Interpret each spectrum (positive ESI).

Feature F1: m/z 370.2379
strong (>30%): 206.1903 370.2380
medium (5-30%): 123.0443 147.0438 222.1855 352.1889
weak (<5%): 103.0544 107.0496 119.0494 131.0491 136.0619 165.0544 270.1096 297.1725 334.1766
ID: Ion formula C23H32NO3+; adduct and structure open. Retention 3.3 min.
Assigned peaks: m/z 370.2380 C23H32NO3+ precursor; m/z 222.1855 C14H24NO+; m/z 206.1903 C14H24N+; m/z 165.0544 C9H9O3+; m/z 147.0438 C9H7O2+; m/z 131.0491 C9H7O+; m/z 123.0443 C7H7O2+; m/z 119.0494 C8H7O+; m/z 107.0496 C7H7O+; m/z 103.0544 C8H7+

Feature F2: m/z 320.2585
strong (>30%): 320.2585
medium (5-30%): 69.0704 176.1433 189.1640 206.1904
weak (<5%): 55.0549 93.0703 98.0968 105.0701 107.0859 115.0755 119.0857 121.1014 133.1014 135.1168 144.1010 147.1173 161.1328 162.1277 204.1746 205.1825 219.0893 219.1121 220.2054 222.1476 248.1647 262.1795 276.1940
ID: Ion C20H34NO2+, likely [M+H]+ of C20H33NO2; structure open. Retention 3.3 min.
Assigned peaks: m/z 320.2585 C20H34NO2+ precursor; m/z 248.1647 C15H22NO2+ (C5H12 lost); m/z 206.1904 C14H24N+; m/z 205.1825 C14H23N+•; m/z 204.1746 C14H22N+; m/z 189.1640 C14H21+; m/z 176.1433 C12H18N+; m/z 162.1277 C11H16N+; m/z 161.1328 C12H17+; m/z 147.1173 C11H15+; m/z 135.1168 C10H15+; m/z 133.1014 C10H13+; m/z 121.1014 C9H13+; m/z 119.0857 C9H11+; m/z 115.0755 C6H11O2+; m/z 107.0859 C8H11+; m/z 105.0701 C8H9+; m/z 98.0968 C6H12N+; m/z 93.0703 C7H9+; m/z 69.0704 C5H9+; m/z 55.0549 C4H7+

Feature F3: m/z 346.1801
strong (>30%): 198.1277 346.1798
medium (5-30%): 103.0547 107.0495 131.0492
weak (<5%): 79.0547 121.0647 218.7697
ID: Ion formula C23H24NO2+; adduct and structure open. Retention 3.4 min.
Assigned peaks: m/z 346.1798 C23H24NO2+ precursor; m/z 198.1277 C14H16N+; m/z 131.0492 C9H7O+; m/z 121.0647 C8H9O+; m/z 107.0495 C7H7O+; m/z 103.0547 C8H7+; m/z 79.0547 C6H7+

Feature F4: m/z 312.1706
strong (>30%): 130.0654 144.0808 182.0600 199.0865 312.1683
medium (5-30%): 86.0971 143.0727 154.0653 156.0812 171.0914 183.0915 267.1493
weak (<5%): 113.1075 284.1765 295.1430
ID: Ion formula C18H22N3O2+; adduct and structure open. Retention 3.4 min.
Assigned peaks: m/z 312.1683 C18H22N3O2+ precursor; m/z 284.1765 C17H22N3O+ (CO lost); m/z 267.1493 C17H19N2O+ (CH3NO lost); m/z 199.0865 C12H11N2O+; m/z 183.0915 C12H11N2+; m/z 182.0600 C12H8NO+; m/z 171.0914 C11H11N2+; m/z 156.0812 C11H10N+; m/z 154.0653 C11H8N+; m/z 144.0808 C10H10N+; m/z 143.0727 C10H9N+•; m/z 130.0654 C9H8N+; m/z 113.1075 C6H13N2+; m/z 86.0971 C5H12N+

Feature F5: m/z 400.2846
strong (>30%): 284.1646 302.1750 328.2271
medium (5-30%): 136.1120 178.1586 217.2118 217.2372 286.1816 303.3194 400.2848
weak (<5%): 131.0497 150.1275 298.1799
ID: Ion formula C25H38NO3+; adduct and structure open. Retention 3.6 min.
Assigned peaks: m/z 400.2848 C25H38NO3+ precursor; m/z 328.2271 C21H30NO2+ (C4H8O lost); m/z 302.1750 C18H24NO3+ (C7H14 lost); m/z 286.1816 C18H24NO2+; m/z 284.1646 C18H22NO2+; m/z 178.1586 C12H20N+; m/z 150.1275 C10H16N+; m/z 136.1120 C9H14N+; m/z 131.0497 C9H7O+

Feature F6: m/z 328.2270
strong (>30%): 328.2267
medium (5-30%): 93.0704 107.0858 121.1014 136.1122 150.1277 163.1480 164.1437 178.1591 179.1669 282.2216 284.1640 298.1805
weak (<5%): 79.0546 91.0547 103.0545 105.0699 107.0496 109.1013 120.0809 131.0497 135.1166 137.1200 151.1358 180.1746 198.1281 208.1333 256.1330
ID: Ion C21H30NO2+, likely [M+H]+ of C21H29NO2; structure open. Likely class: Carboxylic acids and derivatives. Retention 3.6 min.
Assigned peaks: m/z 328.2267 C21H30NO2+ precursor; m/z 298.1805 C19H24NO2+ (C2H6 lost); m/z 282.2216 C20H28N+ (CH2O2 lost); m/z 256.1330 C16H18NO2+ (C5H12 lost); m/z 208.1333 C12H18NO2+; m/z 198.1281 C14H16N+; m/z 180.1746 C12H22N+; m/z 178.1591 C12H20N+; m/z 164.1437 C11H18N+; m/z 163.1480 C12H19+; m/z 150.1277 C10H16N+; m/z 136.1122 C9H14N+; m/z 135.1166 C10H15+; m/z 131.0497 C9H7O+; m/z 121.1014 C9H13+; m/z 120.0809 C8H10N+; m/z 109.1013 C8H13+; m/z 107.0858 C8H11+; m/z 107.0496 C7H7O+; m/z 105.0699 C8H9+; m/z 103.0545 C8H7+; m/z 93.0704 C7H9+; m/z 91.0547 C7H7+; m/z 79.0546 C6H7+

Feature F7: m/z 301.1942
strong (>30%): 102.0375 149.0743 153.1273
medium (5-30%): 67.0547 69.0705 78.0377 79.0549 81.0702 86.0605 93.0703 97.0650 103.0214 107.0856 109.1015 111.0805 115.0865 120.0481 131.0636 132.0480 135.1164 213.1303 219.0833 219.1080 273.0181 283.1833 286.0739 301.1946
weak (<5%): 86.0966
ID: Formula only (level 4): C15H28N2O2S, [M+H]+. Retention 3.6 min.
Assigned peaks: m/z 301.1946 C15H29N2O2S+ precursor; m/z 153.1273 C10H17O+; m/z 149.0743 C5H13N2OS+; m/z 135.1164 C10H15+; m/z 132.0480 C5H10NOS+; m/z 131.0636 C5H11N2S+; m/z 120.0481 C4H10NOS+; m/z 115.0865 C5H11N2O+; m/z 111.0805 C7H11O+; m/z 109.1015 C8H13+; m/z 107.0856 C8H11+; m/z 103.0214 C4H7OS+; m/z 102.0375 C4H8NS+; m/z 97.0650 C6H9O+; m/z 93.0703 C7H9+; m/z 86.0966 C5H12N+; m/z 86.0605 C4H8NO+; m/z 81.0702 C6H9+; m/z 79.0549 C6H7+; m/z 78.0377 C2H8NS+; m/z 69.0705 C5H9+; m/z 67.0547 C5H7+

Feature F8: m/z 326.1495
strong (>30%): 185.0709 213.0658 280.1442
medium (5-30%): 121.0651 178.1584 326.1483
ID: Ion C18H20N3O3+, likely [M+H]+ of C18H19N3O3; structure open. Retention 3.7 min.
Assigned peaks: m/z 326.1483 C18H20N3O3+ precursor; m/z 213.0658 C12H9N2O2+; m/z 185.0709 C11H9N2O+; m/z 121.0651 C8H9O+
Structure candidates for C18H19N3O3 [M+H]+, most likely first: 22% CC(C)CC(NC(=O)c1cc2c(cn1)[nH]c1ccccc12)C(=O)O; 18% CCC(C)C(NC(=O)c1cc2c(cn1)[nH]c1ccccc12)C(=O)O; 60% something else

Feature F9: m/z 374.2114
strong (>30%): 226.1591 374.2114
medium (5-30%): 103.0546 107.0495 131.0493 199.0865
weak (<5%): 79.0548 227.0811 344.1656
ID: Ion formula C25H28NO2+; adduct and structure open. Retention 3.8 min.
Assigned peaks: m/z 374.2114 C25H28NO2+ precursor; m/z 344.1656 C23H22NO2+ (C2H6 lost); m/z 226.1591 C16H20N+; m/z 131.0493 C9H7O+; m/z 107.0495 C7H7O+; m/z 103.0546 C8H7+; m/z 79.0548 C6H7+

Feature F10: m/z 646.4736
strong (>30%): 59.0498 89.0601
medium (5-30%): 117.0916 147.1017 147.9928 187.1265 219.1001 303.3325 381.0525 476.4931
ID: Ion C31H68NO12+, likely [M+NH4]+ of C31H64O12; structure open. Retention 3.8 min.
Assigned peaks: m/z 147.1017 C7H15O3+; m/z 117.0916 C6H13O2+; m/z 89.0601 C4H9O2+; m/z 59.0498 C3H7O+

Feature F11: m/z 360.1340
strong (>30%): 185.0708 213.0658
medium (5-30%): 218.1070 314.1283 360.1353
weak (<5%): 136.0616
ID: Ion C21H18N3O3+, likely [M+H]+ of C21H17N3O3; structure open. Likely class: Carboxylic acids and derivatives. Retention 3.8 min.
Assigned peaks: m/z 360.1353 C21H18N3O3+ precursor; m/z 213.0658 C12H9N2O2+; m/z 185.0708 C11H9N2O+
Structure candidates for C21H17N3O3 [M+H]+, most likely first: 48% O=C(NC(Cc1ccccc1)C(=O)O)c1cc2c(cn1)[nH]c1ccccc12; 27% O=C(NC(Cc1ccccc1)C(=O)O)c1nccc2c1[nH]c1ccccc12; 25% something else

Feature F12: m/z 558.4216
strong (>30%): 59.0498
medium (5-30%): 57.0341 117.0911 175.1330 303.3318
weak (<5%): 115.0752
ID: Best structure, with high confidence: PPG (9), CC(O)COC(C)COC(C)COC(C)COC(C)COC(C)COC(C)COC(C)COC(C)CO (C27H56O10, [M+NH4]+). Retention 3.9 min.
Assigned peaks: m/z 175.1330 C9H19O3+; m/z 117.0911 C6H13O2+; m/z 115.0752 C6H11O2+; m/z 59.0498 C3H7O+; m/z 57.0341 C3H5O+
Structure candidates for C27H56O10 [M+NH4]+, most likely first: 96% PPG (9), CC(O)COC(C)COC(C)COC(C)COC(C)COC(C)COC(C)COC(C)COC(C)CO; 4% something else

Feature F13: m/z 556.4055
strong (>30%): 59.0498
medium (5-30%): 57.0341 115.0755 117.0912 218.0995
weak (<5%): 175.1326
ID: Ion C27H58NO10+, likely [M+NH4]+ of C27H54O10; structure open. Likely class: Organooxygen compounds. Retention 3.9 min.
Assigned peaks: m/z 175.1326 C9H19O3+; m/z 117.0912 C6H13O2+; m/z 115.0755 C6H11O2+; m/z 59.0498 C3H7O+; m/z 57.0341 C3H5O+
Structure candidates for C27H54O10 [M+NH4]+, most likely first: 11% CC(O)COC(C)COC(C)COC(C)COC(C)COC(C)COC(C)COC(C)COCC1CO1 (in silico); 3% CC(CO)OCC(C)OCC(C)OCC(C)OCC(C)OCC(C)OCC(C)OCC(C)OCC1CO1 (in silico); 86% something else

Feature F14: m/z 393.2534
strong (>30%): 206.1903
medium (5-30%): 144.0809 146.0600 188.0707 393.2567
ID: Ion formula C25H33N2O2+; adduct and structure open. Retention 3.9 min.
Assigned peaks: m/z 393.2567 C25H33N2O2+ precursor; m/z 206.1903 C14H24N+; m/z 188.0707 C11H10NO2+; m/z 146.0600 C9H8NO+; m/z 144.0809 C10H10N+

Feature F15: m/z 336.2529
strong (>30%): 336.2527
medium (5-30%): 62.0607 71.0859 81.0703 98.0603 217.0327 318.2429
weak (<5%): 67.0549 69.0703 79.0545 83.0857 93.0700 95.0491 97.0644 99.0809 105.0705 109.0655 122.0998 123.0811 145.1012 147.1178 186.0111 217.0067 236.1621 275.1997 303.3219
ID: Ion formula C20H34NO3+; adduct and structure open. Retention 4.0 min.
Assigned peaks: m/z 336.2527 C20H34NO3+ precursor; m/z 318.2429 C20H32NO2+ (H2O lost); m/z 147.1178 C11H15+; m/z 145.1012 C11H13+; m/z 123.0811 C8H11O+; m/z 109.0655 C7H9O+; m/z 105.0705 C8H9+; m/z 99.0809 C6H11O+; m/z 98.0603 C5H8NO+; m/z 97.0644 C6H9O+; m/z 95.0491 C6H7O+; m/z 93.0700 C7H9+; m/z 83.0857 C6H11+; m/z 81.0703 C6H9+; m/z 79.0545 C6H7+; m/z 71.0859 C5H11+; m/z 69.0703 C5H9+; m/z 67.0549 C5H7+; m/z 62.0607 C2H8NO+

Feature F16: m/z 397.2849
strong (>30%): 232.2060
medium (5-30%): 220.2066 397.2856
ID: Ion C25H37N2O2+, likely [M+H]+ of C25H36N2O2; structure open. Likely class: Carboxylic acids and derivatives. Retention 4.0 min.
Assigned peaks: m/z 397.2856 C25H37N2O2+ precursor; m/z 232.2060 C16H26N+; m/z 220.2066 C15H26N+

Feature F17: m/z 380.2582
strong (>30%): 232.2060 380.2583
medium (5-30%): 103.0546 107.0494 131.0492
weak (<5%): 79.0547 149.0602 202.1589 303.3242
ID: Ion formula C25H34NO2+; adduct and structure open. Retention 4.1 min.
Assigned peaks: m/z 380.2583 C25H34NO2+ precursor; m/z 232.2060 C16H26N+; m/z 202.1589 C14H20N+; m/z 149.0602 C9H9O2+; m/z 131.0492 C9H7O+; m/z 107.0494 C7H7O+; m/z 103.0546 C8H7+; m/z 79.0547 C6H7+

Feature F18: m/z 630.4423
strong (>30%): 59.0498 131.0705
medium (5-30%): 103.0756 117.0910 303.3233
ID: Ion C30H64NO12+, likely [M+NH4]+ of C30H60O12; structure open. Retention 4.2 min.
Assigned peaks: m/z 131.0705 C6H11O3+; m/z 117.0910 C6H13O2+; m/z 103.0756 C5H11O2+; m/z 59.0498 C3H7O+
Structure candidates for C30H60O12 [M+NH4]+, most likely first: 11% CC(O)COC(C)COC(C)COC(C)COC(C)COC(C)COC(C)COC(C)COC(C)COC(C)C(=O)O (in silico); 4% CC(O)COC(C)COC(C)COC(C)COC(C)COC(C)COC(C)COC(C)COC(C)COCCC(=O)O; 85% something else

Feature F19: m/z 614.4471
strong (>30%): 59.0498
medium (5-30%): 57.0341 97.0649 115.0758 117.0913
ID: Ion C30H64NO11+, likely [M+NH4]+ of C30H60O11; structure open. Likely class: Organooxygen compounds. Retention 4.3 min.
Assigned peaks: m/z 117.0913 C6H13O2+; m/z 115.0758 C6H11O2+; m/z 97.0649 C6H9O+; m/z 59.0498 C3H7O+; m/z 57.0341 C3H5O+
Structure candidates for C30H60O11 [M+NH4]+, most likely first: 16% CC(O)COC(C)COC(C)COC(C)COC(C)COC(C)COC(C)COC(C)COC(C)COCC1CO1 (in silico); 6% CC(CO)OCC(C)OCC(C)OCC(C)OCC(C)OCC(C)OCC(C)OCC(C)OCC(C)OCC1CO1 (in silico); 78% something else

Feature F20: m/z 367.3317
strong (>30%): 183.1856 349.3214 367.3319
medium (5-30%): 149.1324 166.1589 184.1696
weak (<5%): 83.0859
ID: Ion formula C22H43N2O2+; adduct and structure open. Likely class: Lactams. Retention 4.4 min.
Assigned peaks: m/z 367.3319 C22H43N2O2+ precursor; m/z 349.3214 C22H41N2O+ (H2O lost); m/z 184.1696 C11H22NO+; m/z 183.1856 C11H23N2+; m/z 166.1589 C11H20N+; m/z 149.1324 C11H17+; m/z 83.0859 C6H11+

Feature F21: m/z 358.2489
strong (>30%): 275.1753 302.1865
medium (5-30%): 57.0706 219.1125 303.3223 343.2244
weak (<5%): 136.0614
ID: Ion C21H32N3O2+, likely [M+H]+ of C21H31N3O2; structure open. Retention 4.4 min.
Assigned peaks: m/z 302.1865 C17H24N3O2+ (C4H8 lost); m/z 275.1753 C16H23N2O2+ (C5H9N lost); m/z 219.1125 C12H15N2O2+; m/z 57.0706 C4H9+

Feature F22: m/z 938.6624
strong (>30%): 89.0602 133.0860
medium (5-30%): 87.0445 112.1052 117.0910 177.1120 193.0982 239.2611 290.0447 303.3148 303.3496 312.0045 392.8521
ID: Ion C45H96NO18+, likely [M+NH4]+ of C45H92O18; structure open. Likely class: Organooxygen compounds. Retention 4.5 min.
Assigned peaks: m/z 312.0045 C4H10NO15+; m/z 177.1120 C8H17O4+; m/z 133.0860 C6H13O3+; m/z 117.0910 C6H13O2+; m/z 89.0602 C4H9O2+; m/z 87.0445 C4H7O2+
Structure candidates for C45H92O18 [M+NH4]+, most likely first: 52% CCCCCCCCCCCOCCOCCOCCOCCOCCOCCOCCOCCOCCOCCOCCOCCOCCOCCOCCOCCOCCO; 48% something else

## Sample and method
Sample origin: Staphylococcus
Acquired on: Q Exactive HF
Preparation in this study: Butanol extraction of culture supernatant; LC-MS/MS on Q Exactive HF.
Study: Staphylococcus epidermidis antimicrobial peptides and heterologous BGC knockout
Accession: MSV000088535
